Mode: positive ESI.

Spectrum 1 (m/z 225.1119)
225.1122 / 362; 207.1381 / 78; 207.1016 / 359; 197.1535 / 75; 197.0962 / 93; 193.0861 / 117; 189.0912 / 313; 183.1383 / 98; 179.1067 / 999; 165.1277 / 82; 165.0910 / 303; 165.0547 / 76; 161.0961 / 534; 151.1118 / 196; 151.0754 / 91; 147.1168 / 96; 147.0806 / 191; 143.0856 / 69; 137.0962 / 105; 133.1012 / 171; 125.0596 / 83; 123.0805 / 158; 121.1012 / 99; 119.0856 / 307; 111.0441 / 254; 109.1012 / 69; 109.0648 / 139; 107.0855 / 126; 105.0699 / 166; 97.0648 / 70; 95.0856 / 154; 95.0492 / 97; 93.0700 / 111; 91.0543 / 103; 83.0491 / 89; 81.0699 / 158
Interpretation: Ion formula C12H17O4+; adduct and structure open. tR 519 s.
Fragment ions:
  81.0699: C6H9+
  83.0491: C5H7O+
  91.0543: C7H7+
  93.0700: C7H9+
  95.0492: C6H7O+
  95.0856: C7H11+
  97.0648: C6H9O+
  105.0699: C8H9+
  107.0855: C8H11+
  109.0648: C7H9O+
  109.1012: C8H13+
  111.0441: C6H7O2+
  119.0856: C9H11+
  121.1012: C9H13+
  123.0805: C8H11O+
  125.0596: C7H9O2+
  133.1012: C10H13+
  137.0962: C9H13O+
  143.0856: C11H11+
  147.0806: C10H11O+
  147.1168: C11H15+
  151.0754: C9H11O2+
  151.1118: C10H15O+
  161.0961: C11H13O+
  165.0547: C9H9O3+
  165.0910: C10H13O2+
  179.1067: C11H15O2+
  189.0912: C12H13O2+
  193.0861: C11H13O3+
  207.1016: C12H15O3+
  225.1122: precursor

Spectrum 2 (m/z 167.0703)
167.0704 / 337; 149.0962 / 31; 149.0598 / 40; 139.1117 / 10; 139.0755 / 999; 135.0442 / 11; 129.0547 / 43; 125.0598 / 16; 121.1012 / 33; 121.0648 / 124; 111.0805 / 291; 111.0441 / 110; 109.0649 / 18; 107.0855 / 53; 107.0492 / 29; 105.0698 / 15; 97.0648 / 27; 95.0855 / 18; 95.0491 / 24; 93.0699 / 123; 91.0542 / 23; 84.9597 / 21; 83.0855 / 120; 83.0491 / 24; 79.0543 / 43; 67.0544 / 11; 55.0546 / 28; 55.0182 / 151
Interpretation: Ion formula C9H11O3+; adduct and structure open. tR 534 s.
Fragment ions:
  55.0182: C3H3O+
  79.0543: C6H7+
  83.0855: C6H11+
  93.0699: C7H9+
  111.0441: C6H7O2+
  111.0805: C7H11O+
  121.0648: C8H9O+
  129.0547: C6H9O3+
  139.0755: C8H11O2+
  167.0704: precursor

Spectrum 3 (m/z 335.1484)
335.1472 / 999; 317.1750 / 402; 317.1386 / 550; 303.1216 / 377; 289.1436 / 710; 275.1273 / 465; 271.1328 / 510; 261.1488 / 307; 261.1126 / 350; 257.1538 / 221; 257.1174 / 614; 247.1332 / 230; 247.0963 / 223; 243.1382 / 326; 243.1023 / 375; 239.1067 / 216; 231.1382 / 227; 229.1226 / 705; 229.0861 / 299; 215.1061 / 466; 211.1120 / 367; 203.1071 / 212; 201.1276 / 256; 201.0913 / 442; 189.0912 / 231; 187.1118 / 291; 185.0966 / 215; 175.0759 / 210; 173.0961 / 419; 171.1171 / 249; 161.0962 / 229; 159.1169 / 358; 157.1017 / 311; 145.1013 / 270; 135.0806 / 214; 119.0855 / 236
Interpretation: Ion formula C18H23O6+; adduct and structure open. tR 520 s.
Fragment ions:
  119.0855: C9H11+
  135.0806: C9H11O+
  145.1013: C11H13+
  157.1017: C12H13+
  159.1169: C12H15+
  161.0962: C11H13O+
  171.1171: C13H15+
  173.0961: C12H13O+
  175.0759: C11H11O2+
  185.0966: C13H13O+
  187.1118: C13H15O+
  189.0912: C12H13O2+
  201.0913: C13H13O2+
  201.1276: C14H17O+
  203.1071: C13H15O2+
  211.1120: C15H15O+
  215.1061: C14H15O2+
  229.0861: C14H13O3+
  229.1226: C15H17O2+
  231.1382: C15H19O2+
  239.1067: C16H15O2+
  243.1023: C15H15O3+
  243.1382: C16H19O2+
  247.0963: C14H15O4+
  247.1332: C15H19O3+
  257.1174: C16H17O3+
  257.1538: C17H21O2+
  261.1126: C15H17O4+
  261.1488: C16H21O3+
  271.1328: C17H19O3+
  275.1273: C16H19O4+
  289.1436: C17H21O4+
  317.1386: C18H21O5+
  335.1472: precursor

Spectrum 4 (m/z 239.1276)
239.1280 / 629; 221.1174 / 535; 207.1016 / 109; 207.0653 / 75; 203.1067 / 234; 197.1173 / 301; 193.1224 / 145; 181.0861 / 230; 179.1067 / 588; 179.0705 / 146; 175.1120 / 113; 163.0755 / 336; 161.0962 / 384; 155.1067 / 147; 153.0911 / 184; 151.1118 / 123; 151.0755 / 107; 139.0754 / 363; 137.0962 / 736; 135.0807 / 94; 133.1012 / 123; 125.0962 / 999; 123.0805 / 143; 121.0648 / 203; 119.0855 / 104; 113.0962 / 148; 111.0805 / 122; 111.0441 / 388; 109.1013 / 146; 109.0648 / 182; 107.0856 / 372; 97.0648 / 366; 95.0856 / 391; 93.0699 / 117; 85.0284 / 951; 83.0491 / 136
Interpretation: Likely formula C13H18O4 ([M+H]+, ion C13H19O4+). tR 520 s.
Fragment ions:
  83.0491: C5H7O+
  85.0284: C4H5O2+
  93.0699: C7H9+
  95.0856: C7H11+
  97.0648: C6H9O+
  107.0856: C8H11+
  109.0648: C7H9O+
  109.1013: C8H13+
  111.0441: C6H7O2+
  111.0805: C7H11O+
  113.0962: C7H13O+
  119.0855: C9H11+
  121.0648: C8H9O+
  123.0805: C8H11O+
  125.0962: C8H13O+
  133.1012: C10H13+
  135.0807: C9H11O+
  137.0962: C9H13O+
  139.0754: C8H11O2+
  151.0755: C9H11O2+
  151.1118: C10H15O+
  153.0911: C9H13O2+
  155.1067: C9H15O2+
  161.0962: C11H13O+
  163.0755: C10H11O2+
  175.1120: C12H15O+
  179.0705: C10H11O3+
  179.1067: C11H15O2+
  181.0861: C10H13O3+
  193.1224: C12H17O2+
  197.1173: C11H17O3+
  203.1067: C13H15O2+
  207.1016: C12H15O3+
  221.1174: C13H17O3+
  239.1280: precursor

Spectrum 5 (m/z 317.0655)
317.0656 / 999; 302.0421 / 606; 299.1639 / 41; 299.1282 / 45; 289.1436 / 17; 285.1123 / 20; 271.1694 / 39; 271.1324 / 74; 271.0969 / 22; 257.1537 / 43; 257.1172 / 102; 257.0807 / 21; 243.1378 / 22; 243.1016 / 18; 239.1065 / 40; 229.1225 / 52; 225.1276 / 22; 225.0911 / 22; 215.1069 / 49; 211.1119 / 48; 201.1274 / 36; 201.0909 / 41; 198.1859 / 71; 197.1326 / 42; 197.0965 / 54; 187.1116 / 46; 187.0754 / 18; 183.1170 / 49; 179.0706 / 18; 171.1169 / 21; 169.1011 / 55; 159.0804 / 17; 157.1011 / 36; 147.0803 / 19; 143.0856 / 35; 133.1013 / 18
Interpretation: Ion formula C16H13O7+; adduct and structure open. tR 531 s.
Fragment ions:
  201.0909: C13H13O2+
  302.0421: C15H10O7+•
  317.0656: precursor

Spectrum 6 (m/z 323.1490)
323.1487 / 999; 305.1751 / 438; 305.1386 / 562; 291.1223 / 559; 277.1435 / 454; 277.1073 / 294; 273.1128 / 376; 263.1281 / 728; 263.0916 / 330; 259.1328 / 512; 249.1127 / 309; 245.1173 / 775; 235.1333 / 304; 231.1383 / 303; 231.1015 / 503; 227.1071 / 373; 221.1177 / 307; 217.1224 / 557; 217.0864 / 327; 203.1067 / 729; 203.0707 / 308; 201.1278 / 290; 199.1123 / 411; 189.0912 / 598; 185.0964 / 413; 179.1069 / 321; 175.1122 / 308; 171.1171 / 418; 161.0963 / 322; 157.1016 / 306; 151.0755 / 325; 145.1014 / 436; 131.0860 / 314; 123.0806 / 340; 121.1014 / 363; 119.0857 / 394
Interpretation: Likely formula C17H22O6 ([M+H]+, ion C17H23O6+). tR 545 s.
Fragment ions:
  119.0857: C9H11+
  121.1014: C9H13+
  123.0806: C8H11O+
  131.0860: C10H11+
  145.1014: C11H13+
  151.0755: C9H11O2+
  157.1016: C12H13+
  161.0963: C11H13O+
  171.1171: C13H15+
  175.1122: C12H15O+
  179.1069: C11H15O2+
  185.0964: C13H13O+
  189.0912: C12H13O2+
  199.1123: C14H15O+
  201.1278: C14H17O+
  203.0707: C12H11O3+
  203.1067: C13H15O2+
  217.0864: C13H13O3+
  217.1224: C14H17O2+
  221.1177: C13H17O3+
  227.1071: C15H15O2+
  231.1015: C14H15O3+
  231.1383: C15H19O2+
  235.1333: C14H19O3+
  245.1173: C15H17O3+
  249.1127: C14H17O4+
  259.1328: C16H19O3+
  263.0916: C14H15O5+
  263.1281: C15H19O4+
  273.1128: C16H17O4+
  277.1073: C15H17O5+
  277.1435: C16H21O4+
  291.1223: C16H19O5+
  305.1386: C17H21O5+
  323.1487: precursor

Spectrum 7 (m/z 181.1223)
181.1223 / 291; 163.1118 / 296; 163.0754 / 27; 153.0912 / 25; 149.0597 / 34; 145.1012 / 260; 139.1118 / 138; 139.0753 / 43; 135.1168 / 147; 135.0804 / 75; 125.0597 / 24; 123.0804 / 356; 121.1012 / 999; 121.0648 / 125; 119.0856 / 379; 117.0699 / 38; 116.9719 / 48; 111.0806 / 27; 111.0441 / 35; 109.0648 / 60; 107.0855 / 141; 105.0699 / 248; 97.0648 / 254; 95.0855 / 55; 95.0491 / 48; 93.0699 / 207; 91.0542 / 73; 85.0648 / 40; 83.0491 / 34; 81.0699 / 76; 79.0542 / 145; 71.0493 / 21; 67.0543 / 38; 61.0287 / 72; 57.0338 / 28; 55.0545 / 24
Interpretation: Ion formula C11H17O2+; adduct and structure open. tR 519 s.
Fragment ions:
  61.0287: C2H5O2+
  79.0542: C6H7+
  81.0699: C6H9+
  91.0542: C7H7+
  93.0699: C7H9+
  95.0491: C6H7O+
  95.0855: C7H11+
  97.0648: C6H9O+
  105.0699: C8H9+
  107.0855: C8H11+
  109.0648: C7H9O+
  119.0856: C9H11+
  121.0648: C8H9O+
  121.1012: C9H13+
  123.0804: C8H11O+
  135.0804: C9H11O+
  135.1168: C10H15+
  139.0753: C8H11O2+
  139.1118: C9H15O+
  145.1012: C11H13+
  163.1118: C11H15O+
  181.1223: precursor

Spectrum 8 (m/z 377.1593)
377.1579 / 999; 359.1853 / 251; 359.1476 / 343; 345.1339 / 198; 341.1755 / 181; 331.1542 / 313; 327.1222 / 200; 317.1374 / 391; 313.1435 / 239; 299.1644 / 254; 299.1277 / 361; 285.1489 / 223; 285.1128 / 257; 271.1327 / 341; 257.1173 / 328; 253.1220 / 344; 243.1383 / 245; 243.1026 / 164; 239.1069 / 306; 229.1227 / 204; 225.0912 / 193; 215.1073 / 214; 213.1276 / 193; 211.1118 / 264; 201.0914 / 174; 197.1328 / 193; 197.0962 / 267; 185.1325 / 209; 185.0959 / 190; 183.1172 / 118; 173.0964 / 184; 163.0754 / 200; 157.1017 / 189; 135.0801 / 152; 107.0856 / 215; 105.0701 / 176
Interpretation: Ion formula C20H25O7+; adduct and structure open. tR 548 s.
Fragment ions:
  105.0701: C8H9+
  107.0856: C8H11+
  135.0801: C9H11O+
  157.1017: C12H13+
  163.0754: C10H11O2+
  173.0964: C12H13O+
  183.1172: C14H15+
  185.0959: C13H13O+
  185.1325: C14H17+
  197.0962: C14H13O+
  197.1328: C15H17+
  201.0914: C13H13O2+
  211.1118: C15H15O+
  213.1276: C15H17O+
  215.1073: C14H15O2+
  225.0912: C15H13O2+
  229.1227: C15H17O2+
  239.1069: C16H15O2+
  243.1026: C15H15O3+
  243.1383: C16H19O2+
  253.1220: C17H17O2+
  257.1173: C16H17O3+
  271.1327: C17H19O3+
  285.1128: C17H17O4+
  285.1489: C18H21O3+
  299.1277: C18H19O4+
  299.1644: C19H23O3+
  313.1435: C19H21O4+
  317.1374: C18H21O5+
  327.1222: C19H19O5+
  331.1542: C19H23O5+
  345.1339: C19H21O6+
  377.1579: precursor

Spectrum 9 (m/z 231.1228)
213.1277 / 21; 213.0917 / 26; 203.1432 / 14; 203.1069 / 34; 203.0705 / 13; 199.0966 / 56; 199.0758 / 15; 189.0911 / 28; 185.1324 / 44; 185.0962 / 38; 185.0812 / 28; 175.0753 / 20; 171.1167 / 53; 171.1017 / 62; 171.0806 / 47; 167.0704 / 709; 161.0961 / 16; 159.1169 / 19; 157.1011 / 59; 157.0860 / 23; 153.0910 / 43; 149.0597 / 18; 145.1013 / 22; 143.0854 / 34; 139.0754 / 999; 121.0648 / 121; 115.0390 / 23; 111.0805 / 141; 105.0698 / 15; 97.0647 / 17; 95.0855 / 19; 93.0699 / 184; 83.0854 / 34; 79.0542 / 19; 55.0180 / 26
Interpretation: Likely formula C11H18O5 ([M+H]+, ion C11H19O5+). tR 533 s.
Chance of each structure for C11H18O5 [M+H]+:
  dimethyl 4-oxononanedioate, COC(=O)CCCCC(=O)CCC(=O)OC: 0.18
  something else: 0.82
Fragment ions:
  93.0699: C7H9+
  111.0805: C7H11O+
  121.0648: C8H9O+
  139.0754: C8H11O2+
  153.0910: C9H13O2+
  167.0704: C9H11O3+
  171.1017: C9H15O3+
  199.0966: C10H15O4+

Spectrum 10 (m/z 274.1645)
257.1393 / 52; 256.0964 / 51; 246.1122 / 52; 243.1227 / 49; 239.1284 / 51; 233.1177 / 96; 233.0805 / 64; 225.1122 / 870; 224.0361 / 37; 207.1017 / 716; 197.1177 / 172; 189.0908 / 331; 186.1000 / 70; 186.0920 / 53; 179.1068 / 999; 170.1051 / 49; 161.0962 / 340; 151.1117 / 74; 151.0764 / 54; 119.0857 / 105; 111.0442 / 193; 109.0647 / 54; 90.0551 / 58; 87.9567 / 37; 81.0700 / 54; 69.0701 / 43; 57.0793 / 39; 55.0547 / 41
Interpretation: Likely formula C13H20O5 ([M+NH4]+, ion C13H24NO5+). tR 520 s.
Chance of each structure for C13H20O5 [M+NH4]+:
  methyl 7-(3-hydroxy-2,5-dioxocyclopentyl)heptanoate, COC(=O)CCCCCCC1C(=O)CC(O)C1=O: 0.21
  methyl 8-oxo-8-(5-oxooxolan-2-yl)octanoate, COC(=O)CCCCCCC(=O)C1CCC(=O)O1: 0.05
  COC(=O)CCC(=O)CCCCC1CCC(=O)O1 (in silico): 0.03
  something else: 0.71
Fragment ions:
  55.0547: C4H7+
  69.0701: C5H9+
  81.0700: C6H9+
  109.0647: C7H9O+
  111.0442: C6H7O2+
  119.0857: C9H11+
  151.1117: C10H15O+
  161.0962: C11H13O+
  179.1068: C11H15O2+
  186.0920: C12H12NO+
  189.0908: C12H13O2+
  197.1177: C11H17O3+
  207.1017: C12H15O3+
  225.1122: C12H17O4+
  239.1284: C13H19O4+
  243.1227: C12H19O5+
  257.1393: C13H21O5+

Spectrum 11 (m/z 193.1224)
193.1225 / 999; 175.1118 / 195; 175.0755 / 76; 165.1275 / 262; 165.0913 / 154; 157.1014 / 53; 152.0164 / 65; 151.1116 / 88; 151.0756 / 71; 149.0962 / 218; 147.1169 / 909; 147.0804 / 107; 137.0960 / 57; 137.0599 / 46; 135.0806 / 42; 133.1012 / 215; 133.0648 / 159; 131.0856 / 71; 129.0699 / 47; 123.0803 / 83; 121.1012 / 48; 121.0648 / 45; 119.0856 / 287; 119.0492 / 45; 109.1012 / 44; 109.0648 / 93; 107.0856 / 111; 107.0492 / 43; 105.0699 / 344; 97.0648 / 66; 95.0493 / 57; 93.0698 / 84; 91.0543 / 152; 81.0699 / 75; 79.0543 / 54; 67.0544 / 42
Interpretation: Ion formula C12H17O2+; adduct and structure open. tR 533 s.
Fragment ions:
  67.0544: C5H7+
  79.0543: C6H7+
  81.0699: C6H9+
  91.0543: C7H7+
  93.0698: C7H9+
  95.0493: C6H7O+
  97.0648: C6H9O+
  105.0699: C8H9+
  107.0492: C7H7O+
  107.0856: C8H11+
  109.0648: C7H9O+
  109.1012: C8H13+
  119.0492: C8H7O+
  119.0856: C9H11+
  121.0648: C8H9O+
  121.1012: C9H13+
  123.0803: C8H11O+
  129.0699: C10H9+
  131.0856: C10H11+
  133.0648: C9H9O+
  133.1012: C10H13+
  135.0806: C9H11O+
  137.0599: C8H9O2+
  137.0960: C9H13O+
  147.0804: C10H11O+
  147.1169: C11H15+
  149.0962: C10H13O+
  151.0756: C9H11O2+
  151.1116: C10H15O+
  157.1014: C12H13+
  165.0913: C10H13O2+
  165.1275: C11H17O+
  175.1118: C12H15O+
  193.1225: precursor

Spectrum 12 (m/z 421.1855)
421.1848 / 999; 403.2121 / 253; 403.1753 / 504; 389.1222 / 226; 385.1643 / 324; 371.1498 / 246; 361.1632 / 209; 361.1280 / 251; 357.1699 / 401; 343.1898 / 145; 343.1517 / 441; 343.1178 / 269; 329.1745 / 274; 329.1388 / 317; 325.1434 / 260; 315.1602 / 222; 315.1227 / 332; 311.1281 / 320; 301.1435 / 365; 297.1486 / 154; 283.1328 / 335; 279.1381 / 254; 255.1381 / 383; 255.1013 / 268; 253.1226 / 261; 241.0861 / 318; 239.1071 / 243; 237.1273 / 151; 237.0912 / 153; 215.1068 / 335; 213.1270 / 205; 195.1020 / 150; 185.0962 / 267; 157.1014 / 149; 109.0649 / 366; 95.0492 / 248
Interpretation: Likely formula C22H28O8 ([M+H]+, ion C22H29O8+). tR 539 s.
Fragment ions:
  95.0492: C6H7O+
  109.0649: C7H9O+
  157.1014: C12H13+
  185.0962: C13H13O+
  195.1020: C11H15O3+
  213.1270: C15H17O+
  215.1068: C14H15O2+
  237.1273: C17H17O+
  239.1071: C16H15O2+
  241.0861: C15H13O3+
  253.1226: C17H17O2+
  255.1013: C16H15O3+
  255.1381: C17H19O2+
  279.1381: C19H19O2+
  283.1328: C18H19O3+
  297.1486: C19H21O3+
  301.1435: C18H21O4+
  311.1281: C19H19O4+
  315.1227: C18H19O5+
  315.1602: C19H23O4+
  325.1434: C20H21O4+
  329.1388: C19H21O5+
  329.1745: C20H25O4+
  343.1178: C19H19O6+
  343.1898: C21H27O4+
  357.1699: C21H25O5+
  361.1280: C19H21O7+
  371.1498: C21H23O6+
  385.1643: C22H25O6+
  403.1753: C22H27O7+
  421.1848: precursor

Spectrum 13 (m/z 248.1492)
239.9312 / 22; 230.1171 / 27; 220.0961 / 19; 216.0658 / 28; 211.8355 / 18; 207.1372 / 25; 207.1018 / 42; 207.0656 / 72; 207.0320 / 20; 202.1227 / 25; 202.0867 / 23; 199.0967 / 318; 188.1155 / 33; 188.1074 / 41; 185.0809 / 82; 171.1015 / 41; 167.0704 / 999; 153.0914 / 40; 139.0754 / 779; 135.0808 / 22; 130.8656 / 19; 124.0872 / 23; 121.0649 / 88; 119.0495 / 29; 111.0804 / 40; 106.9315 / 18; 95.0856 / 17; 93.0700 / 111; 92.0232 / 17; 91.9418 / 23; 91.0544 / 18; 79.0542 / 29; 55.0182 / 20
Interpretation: Likely formula C11H18O5 ([M+NH4]+, ion C11H22NO5+). Class: Keto acids and derivatives. tR 535 s.
Fragment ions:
  93.0700: C7H9+
  121.0649: C8H9O+
  139.0754: C8H11O2+
  167.0704: C9H11O3+
  171.1015: C9H15O3+
  185.0809: C9H13O4+
  199.0967: C10H15O4+

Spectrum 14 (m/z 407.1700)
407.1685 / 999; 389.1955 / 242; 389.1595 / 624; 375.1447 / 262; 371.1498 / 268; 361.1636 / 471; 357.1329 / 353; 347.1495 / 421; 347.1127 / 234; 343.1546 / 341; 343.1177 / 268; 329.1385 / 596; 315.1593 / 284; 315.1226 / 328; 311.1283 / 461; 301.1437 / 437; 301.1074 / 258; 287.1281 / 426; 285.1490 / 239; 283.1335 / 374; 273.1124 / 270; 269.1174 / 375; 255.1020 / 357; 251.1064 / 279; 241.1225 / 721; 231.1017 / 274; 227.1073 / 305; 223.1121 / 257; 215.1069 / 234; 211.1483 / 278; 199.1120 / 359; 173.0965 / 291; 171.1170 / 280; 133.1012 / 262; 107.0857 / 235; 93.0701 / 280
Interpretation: Likely formula C21H26O8 ([M+H]+, ion C21H27O8+). tR 538 s.
Chance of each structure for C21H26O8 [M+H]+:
  Ailantinol A, COC(=O)C(C)C1CC(=O)OC2CC3C(C)=CC(=O)C(O)C3(C)C3C(=O)OCC213: 0.27
  COC(=O)C(C)=C1CCC23C4CC(C(C)(C)C)C25C(OC(=O)C5O)OC13C(=O)O4: 0.04
  COC(=O)CC1C(C)C(=O)OC2CC3C(C)=CC(=O)C(O)C3(C)C3C(=O)OCC213: 0.04
  something else: 0.65
Fragment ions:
  93.0701: C7H9+
  107.0857: C8H11+
  133.1012: C10H13+
  171.1170: C13H15+
  173.0965: C12H13O+
  199.1120: C14H15O+
  211.1483: C16H19+
  215.1069: C14H15O2+
  223.1121: C16H15O+
  227.1073: C15H15O2+
  231.1017: C14H15O3+
  241.1225: C16H17O2+
  255.1020: C16H15O3+
  269.1174: C17H17O3+
  273.1124: C16H17O4+
  283.1335: C18H19O3+
  285.1490: C18H21O3+
  287.1281: C17H19O4+
  301.1074: C17H17O5+
  301.1437: C18H21O4+
  311.1283: C19H19O4+
  315.1226: C18H19O5+
  315.1593: C19H23O4+
  329.1385: C19H21O5+
  343.1177: C19H19O6+
  343.1546: C20H23O5+
  347.1127: C18H19O7+
  347.1495: C19H23O6+
  357.1329: C20H21O6+
  361.1636: C20H25O6+
  371.1498: C21H23O6+
  375.1447: C20H23O7+
  389.1595: C21H25O7+
  407.1685: precursor

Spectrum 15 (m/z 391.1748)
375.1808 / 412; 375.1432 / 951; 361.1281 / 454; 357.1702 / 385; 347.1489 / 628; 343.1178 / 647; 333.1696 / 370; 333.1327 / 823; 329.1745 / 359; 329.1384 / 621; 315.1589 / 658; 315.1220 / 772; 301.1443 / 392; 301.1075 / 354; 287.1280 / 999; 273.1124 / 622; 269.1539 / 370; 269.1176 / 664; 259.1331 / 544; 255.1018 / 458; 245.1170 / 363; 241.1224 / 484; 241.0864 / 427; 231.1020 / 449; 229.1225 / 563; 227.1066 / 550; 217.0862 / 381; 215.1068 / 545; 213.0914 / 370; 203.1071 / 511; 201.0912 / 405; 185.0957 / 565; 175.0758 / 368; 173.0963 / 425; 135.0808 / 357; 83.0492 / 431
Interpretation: Ion formula C21H27O7+; adduct and structure open. tR 517 s.
Fragment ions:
  83.0492: C5H7O+
  135.0808: C9H11O+
  173.0963: C12H13O+
  175.0758: C11H11O2+
  185.0957: C13H13O+
  201.0912: C13H13O2+
  203.1071: C13H15O2+
  213.0914: C14H13O2+
  215.1068: C14H15O2+
  217.0862: C13H13O3+
  227.1066: C15H15O2+
  229.1225: C15H17O2+
  231.1020: C14H15O3+
  241.0864: C15H13O3+
  241.1224: C16H17O2+
  245.1170: C15H17O3+
  255.1018: C16H15O3+
  259.1331: C16H19O3+
  269.1176: C17H17O3+
  269.1539: C18H21O2+
  273.1124: C16H17O4+
  287.1280: C17H19O4+
  301.1075: C17H17O5+
  301.1443: C18H21O4+
  315.1220: C18H19O5+
  315.1589: C19H23O4+
  329.1384: C19H21O5+
  329.1745: C20H25O4+
  333.1327: C18H21O6+
  333.1696: C19H25O5+
  343.1178: C19H19O6+
  347.1489: C19H23O6+
  361.1281: C19H21O7+
  375.1432: C20H23O7+

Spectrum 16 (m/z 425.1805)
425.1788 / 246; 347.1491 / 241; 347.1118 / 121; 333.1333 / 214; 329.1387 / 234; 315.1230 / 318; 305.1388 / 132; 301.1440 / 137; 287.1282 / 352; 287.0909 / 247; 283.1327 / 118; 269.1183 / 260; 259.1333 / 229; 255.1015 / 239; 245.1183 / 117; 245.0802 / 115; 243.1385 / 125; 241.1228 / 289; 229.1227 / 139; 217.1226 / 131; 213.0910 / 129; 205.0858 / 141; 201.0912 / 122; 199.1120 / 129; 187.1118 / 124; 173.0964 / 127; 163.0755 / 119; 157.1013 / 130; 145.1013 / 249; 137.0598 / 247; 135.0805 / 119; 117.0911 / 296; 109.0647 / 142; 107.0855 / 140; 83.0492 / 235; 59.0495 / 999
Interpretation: Likely formula C21H28O9 ([M+H]+, ion C21H29O9+). tR 541 s.
Chance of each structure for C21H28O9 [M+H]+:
  COC(C)C1(O)CC2(OC1=O)C1OC1C13OC(C)(C)C4C(OC(=O)C41)C(OC)C23C (in silico): 0.12
  COC(C)C1(O)CC2(OC1=O)C1OC1C1C3C(=O)OC(C(OC)C12C)C31OC1(C)C (in silico): 0.04
  something else: 0.84
Fragment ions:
  59.0495: C3H7O+
  83.0492: C5H7O+
  107.0855: C8H11+
  109.0647: C7H9O+
  117.0911: C6H13O2+
  135.0805: C9H11O+
  137.0598: C8H9O2+
  145.1013: C11H13+
  157.1013: C12H13+
  163.0755: C10H11O2+
  173.0964: C12H13O+
  187.1118: C13H15O+
  199.1120: C14H15O+
  201.0912: C13H13O2+
  205.0858: C12H13O3+
  213.0910: C14H13O2+
  217.1226: C14H17O2+
  229.1227: C15H17O2+
  241.1228: C16H17O2+
  243.1385: C16H19O2+
  245.0802: C14H13O4+
  245.1183: C15H17O3+
  259.1333: C16H19O3+
  283.1327: C18H19O3+
  287.1282: C17H19O4+
  301.1440: C18H21O4+
  305.1388: C17H21O5+
  315.1230: C18H19O5+
  329.1387: C19H21O5+
  333.1333: C18H21O6+
  347.1118: C18H19O7+
  347.1491: C19H23O6+
  425.1788: precursor

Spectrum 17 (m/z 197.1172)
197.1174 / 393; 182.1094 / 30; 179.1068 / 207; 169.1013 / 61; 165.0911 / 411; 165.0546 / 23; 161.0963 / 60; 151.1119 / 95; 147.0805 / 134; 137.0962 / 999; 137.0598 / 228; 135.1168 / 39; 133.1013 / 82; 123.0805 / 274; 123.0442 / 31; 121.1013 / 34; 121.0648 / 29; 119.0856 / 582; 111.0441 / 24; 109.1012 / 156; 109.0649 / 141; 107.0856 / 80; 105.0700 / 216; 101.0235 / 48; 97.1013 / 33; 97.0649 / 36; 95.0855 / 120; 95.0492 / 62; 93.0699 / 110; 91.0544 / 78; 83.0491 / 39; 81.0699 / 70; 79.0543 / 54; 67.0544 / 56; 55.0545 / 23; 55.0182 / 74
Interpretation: Level 3: related to the [M+H]+ ion of Methyl jasmonate, CCC=CCC1C(=O)CCC1CC(=O)OC, with -C2H4 (-28.0313 Da). Ion C11H17O3+, neutral C11H16O3. The formula is firmer than the structure. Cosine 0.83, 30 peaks. tR 539 s.
Fragment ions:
  55.0182: C3H3O+
  55.0545: C4H7+
  67.0544: C5H7+
  79.0543: C6H7+
  81.0699: C6H9+
  83.0491: C5H7O+
  91.0544: C7H7+
  93.0699: C7H9+
  95.0492: C6H7O+
  95.0855: C7H11+
  97.0649: C6H9O+
  105.0700: C8H9+
  107.0856: C8H11+
  109.0649: C7H9O+
  109.1012: C8H13+
  119.0856: C9H11+
  121.0648: C8H9O+
  121.1013: C9H13+
  123.0442: C7H7O2+
  123.0805: C8H11O+
  133.1013: C10H13+
  137.0598: C8H9O2+
  137.0962: C9H13O+
  147.0805: C10H11O+
  151.1119: C10H15O+
  161.0963: C11H13O+
  165.0911: C10H13O2+
  179.1068: C11H15O2+
  197.1174: precursor

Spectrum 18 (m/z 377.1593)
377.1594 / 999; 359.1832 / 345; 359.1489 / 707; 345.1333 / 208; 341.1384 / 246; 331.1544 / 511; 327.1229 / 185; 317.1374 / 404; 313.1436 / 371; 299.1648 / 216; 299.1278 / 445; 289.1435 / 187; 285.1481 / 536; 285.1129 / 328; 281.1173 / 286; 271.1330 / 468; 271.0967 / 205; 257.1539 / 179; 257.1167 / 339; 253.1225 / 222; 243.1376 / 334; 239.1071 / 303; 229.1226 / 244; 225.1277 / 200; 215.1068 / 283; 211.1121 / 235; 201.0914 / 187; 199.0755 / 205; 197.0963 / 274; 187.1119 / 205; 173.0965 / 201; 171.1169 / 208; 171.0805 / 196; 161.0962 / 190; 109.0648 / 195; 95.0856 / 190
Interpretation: Ion formula C20H25O7+; adduct and structure open. tR 521 s.
Fragment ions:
  95.0856: C7H11+
  109.0648: C7H9O+
  161.0962: C11H13O+
  171.0805: C12H11O+
  171.1169: C13H15+
  173.0965: C12H13O+
  187.1119: C13H15O+
  197.0963: C14H13O+
  199.0755: C13H11O2+
  201.0914: C13H13O2+
  211.1121: C15H15O+
  215.1068: C14H15O2+
  225.1277: C16H17O+
  229.1226: C15H17O2+
  239.1071: C16H15O2+
  243.1376: C16H19O2+
  253.1225: C17H17O2+
  257.1167: C16H17O3+
  257.1539: C17H21O2+
  271.0967: C16H15O4+
  271.1330: C17H19O3+
  281.1173: C18H17O3+
  285.1129: C17H17O4+
  285.1481: C18H21O3+
  289.1435: C17H21O4+
  299.1278: C18H19O4+
  299.1648: C19H23O3+
  313.1436: C19H21O4+
  317.1374: C18H21O5+
  327.1229: C19H19O5+
  331.1544: C19H23O5+
  341.1384: C20H21O5+
  345.1333: C19H21O6+
  359.1489: C20H23O6+
  377.1594: precursor

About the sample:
Listed for the study as a whole: Synechococcus, environmental samples
Acquired on: Q Exactive
Preparation in this study: Positive mode LC-MS/MS on a Q Exactive; marine dissolved organic matter and algal extracts.
Method: positive mode MS/MS, Q Exactive
Study: DOM Interlab-LCMS 2021 - lab22
